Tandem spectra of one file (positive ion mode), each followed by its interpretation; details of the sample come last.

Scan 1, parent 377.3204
57.070; 34 [C4H9+]
69.070; 202 [C5H9+]
81.070; 33 [C6H9+]
83.086; 62 [C6H11+]
125.133; 37 [C9H17+]
157.101; 104 [C12H13+]
159.117; 65 [C12H15+]
251.179; 56 [C19H23+]
253.195; 44 [C19H25+]
293.227; 43 [C22H29+]
336.187; 78
354.198; 73
377.321; 999 [C28H41+ precursor]
What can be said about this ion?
Ion formula C28H41+; adduct and structure open. Likely class: Steroids and steroid derivatives. (p = 1.00).

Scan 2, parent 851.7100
67.054; 22 [C5H7+]
69.070; 31 [C5H9+]
81.070; 27 [C6H9+]
83.086; 22 [C6H11+]
93.070; 10 [C7H9+]
95.086; 26 [C7H11+]
97.101; 13 [C7H13+]
109.101; 11 [C8H13+]
121.101; 15 [C9H13+]
135.117; 13 [C10H15+]
569.454; 20 [C35H62NaO4+]
575.504; 15 [C37H67O4+]
597.486; 52 [C37H66NaO4+]
851.711; 999 [C53H96NaO6+ precursor]
Best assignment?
C53H96NaO6+; most likely C53H96O6 as [M+Na]+. No structure assigned. Likely class: Glycerolipids. (p = 0.98).

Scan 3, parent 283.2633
57.070; 802 [C4H9+]
69.070; 640 [C5H9+]
71.086; 744 [C5H11+]
81.070; 454 [C6H9+]
83.086; 612 [C6H11+]
85.101; 513 [C6H13+]
95.086; 450 [C7H11+]
97.101; 512 [C7H13+]
121.101; 350 [C9H13+]
135.117; 418 [C10H15+]
149.133; 362 [C11H17+]
163.148; 337
247.242; 999 [C18H31+]
265.253; 754 [C18H33O+]
Which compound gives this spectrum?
Ion formula C18H35O2+; adduct and structure open. (p = 1.00).

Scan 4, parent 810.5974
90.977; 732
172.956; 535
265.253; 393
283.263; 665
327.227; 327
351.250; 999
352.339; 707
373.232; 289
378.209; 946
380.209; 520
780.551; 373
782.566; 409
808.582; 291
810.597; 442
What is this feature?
Not annotated.

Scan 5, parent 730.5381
86.096; 111 [C5H12N+]
125.000; 51 [C2H6O4P+]
184.073; 999 [C5H15NO4P+]
730.538; 382 [C40H77NO8P+ precursor]
Identity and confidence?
Ion formula C40H77NO8P+; adduct and structure open. Likely class: Glycerophospholipids. (p = 1.00).

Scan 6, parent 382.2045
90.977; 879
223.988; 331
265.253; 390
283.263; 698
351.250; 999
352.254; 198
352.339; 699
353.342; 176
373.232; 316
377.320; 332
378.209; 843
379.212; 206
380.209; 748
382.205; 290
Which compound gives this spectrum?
Unassigned.

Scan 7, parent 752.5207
86.096; 176 [C5H12N+]
146.982; 297 [C2H5NaO4P+]
547.473; 49 [C35H63O4+]
569.454; 235
693.447; 241 [C37H67NaO8P+]
752.520; 999 [C40H76NNaO8P+ precursor]
Annotation?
C40H76NNaO8P+; most likely C40H76NO8P as [M+Na]+. No structure assigned. Likely class: Glycerophospholipids. (p = 0.98).

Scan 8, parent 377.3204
69.070; 171 [C5H9+]
157.101; 111 [C12H13+]
159.117; 70 [C12H15+]
251.179; 53 [C19H23+]
377.320; 999 [C28H41+ precursor]
What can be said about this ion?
Ion formula C28H41+; adduct and structure open. Likely class: Steroids and steroid derivatives. (p = 0.98).
Ranked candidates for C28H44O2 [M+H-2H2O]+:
  8% CC1=C(C=CC2=CCCC3(C)C2CCC3C(C)C=CC(C)C(C)C)CC(O)CC1O
  7% CC(C)C(C)C=CC(C)C1CCC2C3=CC=C4CC(O)C(O)CC4(C)C3CCC21C
  3% CC(C)C(C)C=CC(C)C1CCC2C3=C(CCC21C)C1(C)CCC(O)CC1(O)C=C3 (in silico)
  82% other

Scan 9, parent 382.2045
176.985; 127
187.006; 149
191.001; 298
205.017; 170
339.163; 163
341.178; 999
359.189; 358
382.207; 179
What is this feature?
Not annotated.

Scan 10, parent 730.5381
86.096; 116 [C5H12N+]
125.000; 52 [C2H6O4P+]
184.073; 999 [C5H15NO4P+]
730.538; 429 [C40H77NO8P+ precursor]
Best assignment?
Ion formula C40H77NO8P+; adduct and structure open. Likely class: Glycerophospholipids. (p = 1.00).

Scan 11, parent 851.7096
67.054; 20 [C5H7+]
69.070; 29 [C5H9+]
81.070; 24 [C6H9+]
83.086; 19 [C6H11+]
93.070; 11 [C7H9+]
95.086; 25 [C7H11+]
97.101; 14 [C7H13+]
109.101; 10 [C8H13+]
121.101; 15 [C9H13+]
135.117; 11 [C10H15+]
569.453; 17 [C35H62NaO4+]
575.503; 13 [C37H67O4+]
597.485; 46 [C37H66NaO4+]
851.710; 999 [C53H96NaO6+ precursor]
Which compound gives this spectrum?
C53H96NaO6+; most likely C53H96O6 as [M+Na]+. No structure assigned. Likely class: Glycerolipids. (p = 0.98).

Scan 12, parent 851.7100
67.054; 21 [C5H7+]
69.070; 26 [C5H9+]
81.070; 25 [C6H9+]
83.086; 19 [C6H11+]
95.086; 23 [C7H11+]
121.101; 14 [C9H13+]
135.117; 13 [C10H15+]
569.454; 18 [C35H62NaO4+]
575.504; 13 [C37H67O4+]
597.486; 53 [C37H66NaO4+]
851.711; 999 [C53H96NaO6+ precursor]
Best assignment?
C53H96NaO6+; most likely C53H96O6 as [M+Na]+. No structure assigned. Likely class: Glycerolipids. (p = 0.97).

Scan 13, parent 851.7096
67.054; 21 [C5H7+]
69.070; 29 [C5H9+]
81.070; 26 [C6H9+]
83.086; 21 [C6H11+]
93.070; 10 [C7H9+]
95.086; 25 [C7H11+]
97.101; 11 [C7H13+]
121.101; 16 [C9H13+]
135.117; 12 [C10H15+]
569.453; 17 [C35H62NaO4+]
575.503; 13
597.485; 46 [C37H66NaO4+]
783.572; 10
851.711; 999 [C53H96NaO6+ precursor]
Annotation?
C53H96NaO6+; most likely C53H96O6 as [M+Na]+. No structure assigned. Likely class: Glycerolipids. (p = 0.98).

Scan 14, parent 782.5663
57.070; 33 [C4H9+]
67.054; 25 [C5H7+]
69.070; 32 [C5H9+]
71.073; 20
71.086; 30 [C5H11+]
81.070; 43 [C6H9+]
83.085; 26 [C6H11+]
86.096; 199 [C5H12N+]
95.086; 41 [C7H11+]
146.982; 366 [C2H5NaO4P+]
577.518; 49
599.500; 224 [C37H68NaO4+]
723.493; 262 [C39H73NaO8P+]
782.567; 999 [C42H82NNaO8P+ precursor]
Best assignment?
Best ion formula, uncertain: C42H82NNaO8P+. Likely class: Glycerophospholipids. (p = 0.64).

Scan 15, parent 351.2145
195.099; 323 [C9H16NaO3+]
209.115; 283 [C10H18NaO3+]
333.204; 183 [C18H30NaO4+]
351.213; 999 [C18H32NaO5+ precursor]
Annotation?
C18H32NaO5+; most likely C18H32O5 as [M+Na]+. No structure assigned. (p = 0.96).

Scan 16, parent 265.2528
57.070; 62 [C4H9+]
67.054; 84 [C5H7+]
69.070; 185 [C5H9+]
81.070; 156 [C6H9+]
83.086; 168 [C6H11+]
95.086; 197 [C7H11+]
97.101; 148 [C7H13+]
109.101; 120 [C8H13+]
111.117; 75 [C8H15+]
121.101; 121 [C9H13+]
135.117; 118 [C10H15+]
149.133; 81 [C11H17+]
247.242; 304 [C18H31+]
265.253; 999 [C18H33O+ precursor]
What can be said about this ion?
Ion formula C18H33O+; adduct and structure open. Likely class: Fatty Acyls. (p = 1.00).

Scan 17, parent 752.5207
67.054; 32 [C5H7+]
69.070; 43 [C5H9+]
81.070; 44 [C6H9+]
83.086; 32 [C6H11+]
86.097; 171 [C5H12N+]
95.086; 37 [C7H11+]
97.101; 21 [C7H13+]
121.101; 28 [C9H13+]
135.117; 22 [C10H15+]
146.982; 318 [C2H5NaO4P+]
547.472; 43 [C35H63O4+]
569.455; 228
693.447; 241 [C37H67NaO8P+]
752.521; 999 [C40H76NNaO8P+ precursor]
Annotation?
C40H76NNaO8P+; most likely C40H76NO8P as [M+Na]+. No structure assigned. Likely class: Glycerophospholipids. (p = 0.96).

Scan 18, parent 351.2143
195.099; 384 [C9H16NaO3+]
209.115; 320 [C10H18NaO3+]
333.203; 191 [C18H30NaO4+]
351.213; 999 [C18H32NaO5+ precursor]
What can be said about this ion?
C18H32NaO5+; most likely C18H32O5 as [M+Na]+. No structure assigned. (p = 0.96).

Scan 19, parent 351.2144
195.099; 290 [C9H16NaO3+]
209.115; 258 [C10H18NaO3+]
333.203; 166 [C18H30NaO4+]
351.213; 999 [C18H32NaO5+ precursor]
Which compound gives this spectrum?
C18H32NaO5+; most likely C18H32O5 as [M+Na]+. No structure assigned. (p = 0.96).

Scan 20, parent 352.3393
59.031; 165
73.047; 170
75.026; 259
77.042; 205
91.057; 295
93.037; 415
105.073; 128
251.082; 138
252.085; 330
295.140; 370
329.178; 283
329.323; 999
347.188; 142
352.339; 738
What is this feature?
No confident match or formula.

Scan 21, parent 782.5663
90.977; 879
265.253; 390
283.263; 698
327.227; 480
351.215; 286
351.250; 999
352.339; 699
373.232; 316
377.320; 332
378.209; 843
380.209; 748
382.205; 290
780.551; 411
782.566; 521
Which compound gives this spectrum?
No confident match or formula.

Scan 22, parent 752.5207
67.054; 30 [C5H7+]
69.070; 41 [C5H9+]
81.070; 42 [C6H9+]
83.086; 28 [C6H11+]
86.097; 173 [C5H12N+]
95.086; 33 [C7H11+]
121.101; 24 [C9H13+]
146.982; 321 [C2H5NaO4P+]
547.472; 49 [C35H63O4+]
569.455; 252
693.447; 260 [C37H67NaO8P+]
752.521; 999 [C40H76NNaO8P+ precursor]
What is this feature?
C40H76NNaO8P+; most likely C40H76NO8P as [M+Na]+. No structure assigned. Likely class: Glycerophospholipids. (p = 0.98).

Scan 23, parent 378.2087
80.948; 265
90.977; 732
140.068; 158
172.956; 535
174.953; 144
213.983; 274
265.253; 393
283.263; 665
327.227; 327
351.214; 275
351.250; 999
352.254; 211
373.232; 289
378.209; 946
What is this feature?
Unassigned.

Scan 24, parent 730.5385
86.096; 111 [C5H12N+]
125.000; 54 [C2H6O4P+]
184.074; 999 [C5H15NO4P+]
730.539; 356 [C40H77NO8P+ precursor]
Annotation?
Ion formula C40H77NO8P+; adduct and structure open. Likely class: Glycerophospholipids. (p = 1.00).

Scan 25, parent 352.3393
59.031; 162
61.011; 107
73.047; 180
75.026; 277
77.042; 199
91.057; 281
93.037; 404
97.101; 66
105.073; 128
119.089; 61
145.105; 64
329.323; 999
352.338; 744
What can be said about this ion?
Not annotated.

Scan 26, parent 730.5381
86.096; 118 [C5H12N+]
125.000; 53 [C2H6O4P+]
184.073; 999 [C5H15NO4P+]
730.538; 419 [C40H77NO8P+ precursor]
What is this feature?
phosphatidylcholine; PC 32:2; C40H76NO8P; [M+H]+.

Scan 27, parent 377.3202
57.070; 30 [C4H9+]
69.070; 188 [C5H9+]
81.070; 33 [C6H9+]
83.086; 55 [C6H11+]
125.133; 34 [C9H17+]
157.101; 96 [C12H13+]
159.117; 64 [C12H15+]
251.179; 47 [C19H23+]
253.195; 38 [C19H25+]
293.227; 38 [C22H29+]
336.186; 78
354.198; 64
377.320; 999 [C28H41+ precursor]
Best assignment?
Ion formula C28H41+; adduct and structure open. Likely class: Steroids and steroid derivatives. (p = 1.00).

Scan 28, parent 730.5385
86.096; 117 [C5H12N+]
125.000; 56 [C2H6O4P+]
184.073; 999 [C5H15NO4P+]
730.538; 357 [C40H77NO8P+ precursor]
Which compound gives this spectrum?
Ion formula C40H77NO8P+; adduct and structure open. Likely class: Glycerophospholipids. (p = 1.00).

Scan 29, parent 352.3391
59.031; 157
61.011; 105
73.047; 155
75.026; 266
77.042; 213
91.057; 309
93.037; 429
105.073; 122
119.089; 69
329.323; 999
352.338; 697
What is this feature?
No confident match or formula.

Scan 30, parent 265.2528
67.054; 80 [C5H7+]
69.070; 178 [C5H9+]
81.070; 152 [C6H9+]
83.086; 175 [C6H11+]
95.086; 183 [C7H11+]
97.101; 155 [C7H13+]
109.101; 117 [C8H13+]
111.117; 75 [C8H15+]
121.101; 121 [C9H13+]
123.117; 56 [C9H15+]
135.117; 136 [C10H15+]
149.133; 91 [C11H17+]
247.242; 304 [C18H31+]
265.253; 999 [C18H33O+ precursor]
What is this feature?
Ion formula C18H33O+; adduct and structure open. Likely class: Fatty Acyls. (p = 1.00).
